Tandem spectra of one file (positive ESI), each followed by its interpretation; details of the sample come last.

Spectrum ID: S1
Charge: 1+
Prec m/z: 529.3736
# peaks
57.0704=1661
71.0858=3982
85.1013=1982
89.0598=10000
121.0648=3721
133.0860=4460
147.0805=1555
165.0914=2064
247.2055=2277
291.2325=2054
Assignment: Ion C29H53O8+, likely [M+H]+ of C29H52O8; structure open. Likely class: Phenol ethers. Confidence 0.98. RT = 4.8 min.
Chance of each structure for C29H52O8 [M+H]+: CCCCCCCCCc1ccc(OCCOCCOCCOCCOCCOCCOCCO)cc1 (0.43) | CCCCCCC(C)(C)c1ccc(OCCOCCOCCOCCOCCOCCOCCO)cc1 (0.05) | CCCCCCCCCc1ccccc1OCCOCCOCCOCCOCCOCCOCCO (0.03) | none of these (0.49)
Annotated peaks: 57.0704 C4H9+ | 71.0858 C5H11+ | 85.1013 C6H13+ | 121.0648 C8H9O+ | 147.0805 C10H11O+ | 165.0914 C10H13O2+ | 247.2055 C17H27O+ | 291.2325 C19H31O2+

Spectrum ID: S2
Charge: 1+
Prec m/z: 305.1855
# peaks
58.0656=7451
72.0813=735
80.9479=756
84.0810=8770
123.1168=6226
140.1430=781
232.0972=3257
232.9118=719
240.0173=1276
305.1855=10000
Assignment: Ion C17H25N2O3+, likely [M+H]+ of C17H24N2O3; structure open. Confidence 0.92. RT = 1.2 min.
Chance of each structure for C17H24N2O3 [M+H]+: CC1(C)CC(NC(=O)c2ccccc2C(=O)O)CC(C)(C)N1 (0.07) | CC1(C)CC(NC(=O)c2ccc3c(c2)OCO3)CC(C)(C)N1 (0.04) | none of these (0.89)
Annotated peaks: 58.0656 C3H8N+ | 72.0813 C4H10N+ | 84.0810 C5H10N+ | 123.1168 C9H15+ | 140.1430 C9H18N+ | 232.0972 C13H14NO3+ (loss of C4H11N) | 305.1855 C17H25N2O3+ precursor

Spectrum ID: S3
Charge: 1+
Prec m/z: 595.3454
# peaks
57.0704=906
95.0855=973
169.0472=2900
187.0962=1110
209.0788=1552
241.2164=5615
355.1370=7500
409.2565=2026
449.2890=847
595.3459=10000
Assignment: Ion C30H52NaO10+, likely [M+Na]+ of C30H52O10; structure open. Confidence 0.95. RT = 5.4 min.
Annotated peaks: 57.0704 C4H9+ | 95.0855 C7H11+ | 169.0472 C6H10NaO4+ | 187.0962 C9H15O4+ | 209.0788 C9H14NaO4+ | 241.2164 C15H29O2+ | 355.1370 C15H24NaO8+ | 409.2565 C21H38NaO6+ | 449.2890 C24H42NaO6+ | 595.3459 C30H52NaO10+ precursor

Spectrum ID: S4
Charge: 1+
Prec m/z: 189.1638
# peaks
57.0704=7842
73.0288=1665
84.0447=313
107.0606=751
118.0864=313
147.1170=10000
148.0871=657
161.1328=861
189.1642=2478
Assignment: Composition C14H21+; not identified further. Confidence 0.99. RT = 4.0 min.
Annotated peaks: 57.0704 C4H9+ | 147.1170 C11H15+ (loss of C3H6) | 161.1328 C12H17+ (loss of C2H4) | 189.1642 C14H21+ precursor

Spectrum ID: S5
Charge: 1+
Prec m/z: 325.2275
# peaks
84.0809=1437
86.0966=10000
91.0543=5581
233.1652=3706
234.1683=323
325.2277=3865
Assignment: Level 2: Denatonium | C21H29N2O | [M]+ | c1(C[N+](CC)(CC)CC(=O)Nc2c(C)cccc2C)ccccc1. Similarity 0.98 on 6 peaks. RT = 2.8 min.
Annotated peaks: 84.0809 C5H10N+ | 86.0966 C5H12N+ | 91.0543 C7H7+ benzyl/tropylium | 233.1652 C14H21N2O+ (loss of C7H8) | 325.2277 C21H29N2O+ precursor

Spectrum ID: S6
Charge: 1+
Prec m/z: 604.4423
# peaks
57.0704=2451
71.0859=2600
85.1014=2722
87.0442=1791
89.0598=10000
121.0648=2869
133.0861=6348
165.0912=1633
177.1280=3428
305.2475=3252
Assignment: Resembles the [M+NH4]+ spectrum of Nonoxynol-9 (CCCCCCCCCc1ccc(OCCOCCOCCOCCOCCOCCOCCOCCOCCO)cc1, m/z 634.4525); the precursor differs by -CH2O. So [M+NH4]+ of C32H58O9. The formula is firmer than the structure. RT = 4.9 min.
Annotated peaks: 57.0704 C4H9+ | 71.0859 C5H11+ | 85.1014 C6H13+ | 87.0442 C4H7O2+ | 121.0648 C8H9O+ | 165.0912 C10H13O2+ | 305.2475 C20H33O2+

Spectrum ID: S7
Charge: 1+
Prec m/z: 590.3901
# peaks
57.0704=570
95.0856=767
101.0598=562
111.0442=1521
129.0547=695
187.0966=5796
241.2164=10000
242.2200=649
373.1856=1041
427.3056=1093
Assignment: Ion C30H56NO10+, likely [M+NH4]+ of C30H52O10; structure open. Confidence 0.99. RT = 5.4 min.
Annotated peaks: 57.0704 C4H9+ | 95.0856 C7H11+ | 101.0598 C5H9O2+ | 111.0442 C6H7O2+ | 129.0547 C6H9O3+ | 187.0966 C9H15O4+ | 241.2164 C15H29O2+ | 373.1856 C18H29O8+ | 427.3056 C24H43O6+

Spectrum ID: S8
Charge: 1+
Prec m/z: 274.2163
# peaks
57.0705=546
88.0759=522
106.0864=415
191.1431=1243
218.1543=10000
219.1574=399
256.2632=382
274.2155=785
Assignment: Composition C18H28NO+; not identified further. Confidence 0.99. RT = 4.6 min.
Annotated peaks: 57.0705 C4H9+ | 88.0759 C4H10NO+ | 191.1431 C13H19O+ (loss of C5H9N) | 218.1543 C14H20NO+ (loss of C4H8) | 274.2155 C18H28NO+ precursor

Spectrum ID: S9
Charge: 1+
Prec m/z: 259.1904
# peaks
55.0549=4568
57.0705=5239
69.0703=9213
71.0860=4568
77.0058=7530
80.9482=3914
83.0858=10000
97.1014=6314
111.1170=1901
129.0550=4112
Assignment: Composition C14H27O4+; not identified further. Confidence 0.91. RT = 4.6 min.
Annotated peaks: 55.0549 C4H7+ | 57.0705 C4H9+ | 69.0703 C5H9+ | 71.0860 C5H11+ | 83.0858 C6H11+ | 97.1014 C7H13+ | 111.1170 C8H15+ | 129.0550 C6H9O3+

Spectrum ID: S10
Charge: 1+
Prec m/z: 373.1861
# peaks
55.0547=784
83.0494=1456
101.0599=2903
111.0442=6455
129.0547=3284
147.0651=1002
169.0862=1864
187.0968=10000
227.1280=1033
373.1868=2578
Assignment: Composition C18H29O8+; not identified further. Confidence 0.96. RT = 2.8 min.
Annotated peaks: 55.0547 C4H7+ | 83.0494 C5H7O+ | 101.0599 C5H9O2+ | 111.0442 C6H7O2+ | 129.0547 C6H9O3+ | 147.0651 C6H11O4+ | 169.0862 C9H13O3+ | 187.0968 C9H15O4+ | 227.1280 C12H19O4+ | 373.1868 C18H29O8+ precursor

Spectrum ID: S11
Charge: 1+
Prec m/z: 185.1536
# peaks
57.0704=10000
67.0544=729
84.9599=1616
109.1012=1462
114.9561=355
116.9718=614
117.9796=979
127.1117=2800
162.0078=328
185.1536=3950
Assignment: Composition C11H21O2+; not identified further. Confidence 1.00. RT = 4.2 min.
Chance of each structure for C11H22O3 [M+H-H2O]+: 2-Hydroxypropyl octanoate, CCCCCCCC(=O)OCC(C)O (0.12) | 3-hydroxypropyl octanoate, CCCCCCCC(=O)OCCCO (0.03) | none of these (0.85)
Annotated peaks: 57.0704 C4H9+ | 67.0544 C5H7+ | 109.1012 C8H13+ (loss of C3H8O2) | 127.1117 C8H15O+ (loss of C3H6O) | 185.1536 C11H21O2+ precursor

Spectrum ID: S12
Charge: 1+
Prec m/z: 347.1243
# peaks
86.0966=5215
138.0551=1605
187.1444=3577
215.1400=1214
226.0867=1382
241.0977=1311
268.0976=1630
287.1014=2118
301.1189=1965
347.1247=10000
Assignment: Best ion formula, uncertain: C17H19N2O6+. Confidence 0.78. RT = 1.9 min.
Annotated peaks: 86.0966 C5H12N+ | 138.0551 C7H8NO2+ | 226.0867 C14H12NO2+ | 241.0977 C14H13N2O2+ | 268.0976 C16H14NO3+ (loss of CH5NO3) | 287.1014 C15H15N2O4+ (loss of C2H4O2) | 301.1189 C16H17N2O4+ (loss of CH2O2) | 347.1247 C17H19N2O6+ precursor

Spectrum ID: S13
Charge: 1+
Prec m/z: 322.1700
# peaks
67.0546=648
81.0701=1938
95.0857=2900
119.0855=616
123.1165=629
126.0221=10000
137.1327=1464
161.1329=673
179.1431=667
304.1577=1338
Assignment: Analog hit: FA 13:1 amide of taurine | [M+H]+ | delta +1.9793 | +O -CH2. Ion C14H28NO5S+, neutral C14H27NO5S. The formula is firmer than the structure. RT = 2.6 min.
Annotated peaks: 67.0546 C5H7+ | 81.0701 C6H9+ | 95.0857 C7H11+ | 126.0221 C2H8NO3S+ | 179.1431 C12H19O+

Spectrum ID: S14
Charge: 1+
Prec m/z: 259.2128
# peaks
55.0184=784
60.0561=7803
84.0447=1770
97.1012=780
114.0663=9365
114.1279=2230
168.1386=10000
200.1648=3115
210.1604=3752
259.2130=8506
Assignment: Ion C12H27N4O2+, likely [M+H]+ of C12H26N4O2; structure open. Confidence 0.82. RT = 2.3 min.
Annotated peaks: 55.0184 C3H3O+ | 84.0447 C4H6NO+ | 97.1012 C7H13+ | 114.0663 C4H8N3O+ | 114.1279 C7H16N+ | 168.1386 C10H18NO+ (loss of C2H9N3O) | 200.1648 C11H22NO2+ (loss of CH5N3) | 210.1604 C11H20N3O+ (loss of CH7NO) | 259.2130 C12H27N4O2+ precursor

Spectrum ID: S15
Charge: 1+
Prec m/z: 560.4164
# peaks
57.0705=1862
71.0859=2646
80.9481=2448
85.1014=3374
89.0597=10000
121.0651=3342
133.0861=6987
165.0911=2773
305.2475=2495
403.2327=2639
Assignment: Ion C30H58NO8+, likely [M+NH4]+ of C30H54O8; structure open. Confidence 0.96. RT = 4.9 min.
Chance of each structure for C30H54O8 [M+NH4]+: CCCCCCCCCCc1ccc(OCCOCCOCCOCCOCCOCCOCCO)cc1 (in silico) (0.14) | CCCCCCCC(C)(C)c1ccc(OCCOCCOCCOCCOCCOCCOCCO)cc1 (in silico) (0.04) | none of these (0.82)
Annotated peaks: 57.0705 C4H9+ | 71.0859 C5H11+ | 85.1014 C6H13+ | 121.0651 C8H9O+ | 165.0911 C10H13O2+ | 305.2475 C20H33O2+ | 403.2327 C20H35O8+

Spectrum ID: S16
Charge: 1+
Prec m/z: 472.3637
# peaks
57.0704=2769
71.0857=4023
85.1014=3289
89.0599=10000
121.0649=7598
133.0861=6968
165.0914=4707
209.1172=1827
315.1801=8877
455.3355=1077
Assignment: Composition C26H50NO6+; not identified further. Likely class: Benzene and substituted derivatives. Confidence 1.00. RT = 5.0 min.
Annotated peaks: 57.0704 C4H9+ | 71.0857 C5H11+ | 85.1014 C6H13+ | 121.0649 C8H9O+ | 165.0914 C10H13O2+ | 209.1172 C12H17O3+ | 315.1801 C16H27O6+ | 455.3355 C26H47O6+ (loss of NH3)

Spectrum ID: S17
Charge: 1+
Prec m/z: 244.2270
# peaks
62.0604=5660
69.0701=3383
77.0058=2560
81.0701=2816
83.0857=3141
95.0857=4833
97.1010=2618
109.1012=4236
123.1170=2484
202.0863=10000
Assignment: Level 3: NAE 12:0 | C14H29NO2 | [M+H]+. RT = 4.0 min.
Annotated peaks: 62.0604 C2H8NO+ | 69.0701 C5H9+ | 81.0701 C6H9+ | 83.0857 C6H11+ | 95.0857 C7H11+ | 97.1010 C7H13+ | 109.1012 C8H13+ | 123.1170 C9H15+

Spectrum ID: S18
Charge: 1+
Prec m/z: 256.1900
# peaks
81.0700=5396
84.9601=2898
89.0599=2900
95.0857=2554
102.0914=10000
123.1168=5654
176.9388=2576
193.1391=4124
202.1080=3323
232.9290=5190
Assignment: Composition C14H26NO3+; not identified further. Confidence 0.93. RT = 2.7 min.
Annotated peaks: 81.0700 C6H9+ | 95.0857 C7H11+ | 123.1168 C9H15+

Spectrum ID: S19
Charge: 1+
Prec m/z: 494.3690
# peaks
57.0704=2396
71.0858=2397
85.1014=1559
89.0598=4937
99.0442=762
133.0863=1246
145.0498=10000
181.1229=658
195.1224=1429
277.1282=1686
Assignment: Ion C25H52NO8+, likely [M+NH4]+ of C25H48O8; structure open. Confidence 0.96. RT = 5.3 min.
Chance of each structure for C25H48O8 [M+NH4]+: CCCCCCCCCCCCCOCCOCCOCCOCCOC(=O)CCC(=O)O (in silico) (0.22) | none of these (0.78)
Annotated peaks: 57.0704 C4H9+ | 71.0858 C5H11+ | 85.1014 C6H13+ | 89.0598 C4H9O2+ | 99.0442 C5H7O2+ | 133.0863 C6H13O3+ | 145.0498 C6H9O4+ | 181.1229 C11H17O2+ | 195.1224 C8H19O5+

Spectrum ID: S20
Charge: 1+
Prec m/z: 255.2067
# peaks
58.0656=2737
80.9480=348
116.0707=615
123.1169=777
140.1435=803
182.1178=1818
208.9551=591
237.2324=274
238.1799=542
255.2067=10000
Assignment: Composition C14H27N2O2+; not identified further. Confidence 0.99. RT = 0.5 min.
Annotated peaks: 58.0656 C3H8N+ | 116.0707 C5H10NO2+ | 123.1169 C9H15+ | 140.1435 C9H18N+ | 182.1178 C10H16NO2+ (loss of C4H11N) | 238.1799 C14H24NO2+ (loss of NH3) | 255.2067 C14H27N2O2+ precursor

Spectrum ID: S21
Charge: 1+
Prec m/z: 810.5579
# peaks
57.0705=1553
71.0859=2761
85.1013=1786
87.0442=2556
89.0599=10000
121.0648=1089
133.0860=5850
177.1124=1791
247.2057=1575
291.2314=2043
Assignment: Ion C41H80NO14+, likely [M+NH4]+ of C41H76O14; structure open. Confidence 0.93. RT = 4.7 min.
Chance of each structure for C41H76O14 [M+NH4]+: CCCCCCCCCc1ccc(OCCOCCOCCOCCOCCOCCOCCOCCOCCOCCOCCOCCOCCO)cc1 (0.46) | CCCCCCC(C)(C)c1ccc(OCCOCCOCCOCCOCCOCCOCCOCCOCCOCCOCCOCCOCCO)cc1 (0.07) | CCC(C)CCC(CC)c1ccc(OCCOCCOCCOCCOCCOCCOCCOCCOCCOCCOCCOCCOCCO)cc1 (0.05) | CCCCCC(C)(CC)c1ccc(OCCOCCOCCOCCOCCOCCOCCOCCOCCOCCOCCOCCOCCO)cc1 (0.04) | none of these (0.38)
Annotated peaks: 57.0705 C4H9+ | 71.0859 C5H11+ | 85.1013 C6H13+ | 87.0442 C4H7O2+ | 89.0599 C4H9O2+ | 121.0648 C8H9O+ | 133.0860 C6H13O3+ | 177.1124 C8H17O4+ | 247.2057 C17H27O+ | 291.2314 C19H31O2+

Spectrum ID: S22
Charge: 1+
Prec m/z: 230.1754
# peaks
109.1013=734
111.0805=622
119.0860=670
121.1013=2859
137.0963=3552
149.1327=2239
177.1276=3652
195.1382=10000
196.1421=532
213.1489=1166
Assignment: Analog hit: 2-((1S)-1-Hydroxypentyl)-4-methoxy-2,3-dihydropyran-6-one | CCCCC(O)C1CC(OC)=CC(=O)O1 | [M+NH4]+ | delta -1.9793 | +CH2 -O. Ion C12H24NO3+, neutral C12H20O3. The link is tentative. RT = 2.8 min.
Annotated peaks: 109.1013 C8H13+ | 111.0805 C7H11O+ | 119.0860 C9H11+ | 121.1013 C9H13+ | 137.0963 C9H13O+ (loss of C3H11NO2) | 149.1327 C11H17+ (loss of CH7NO3) | 177.1276 C12H17O+ (loss of 2 H2O + NH3) | 195.1382 C12H19O2+ (loss of H2O + NH3) | 213.1489 C12H21O3+ (loss of NH3)

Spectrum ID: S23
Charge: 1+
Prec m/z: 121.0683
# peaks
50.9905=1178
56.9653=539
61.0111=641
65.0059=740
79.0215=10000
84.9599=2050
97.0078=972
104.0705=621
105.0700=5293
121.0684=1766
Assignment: Ion C5H13OS+, likely [M+H]+ of C5H12OS; structure open. Confidence 0.93. RT = 0.9 min.
Annotated peaks: 50.9905 H3OS+ (loss of C5H10) | 61.0111 C2H5S+ (loss of C3H8O) | 65.0059 CH5OS+ (loss of C4H8) | 79.0215 C2H7OS+ (loss of C3H6) | 121.0684 C5H13OS+ precursor

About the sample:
Source given for the study: environmental samples
Mass spectrometer: Q Exactive
Preparation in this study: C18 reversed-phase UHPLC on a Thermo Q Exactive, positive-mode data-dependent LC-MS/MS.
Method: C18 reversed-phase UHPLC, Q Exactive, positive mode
Data set: EMP 500 Metabolomics
MassIVE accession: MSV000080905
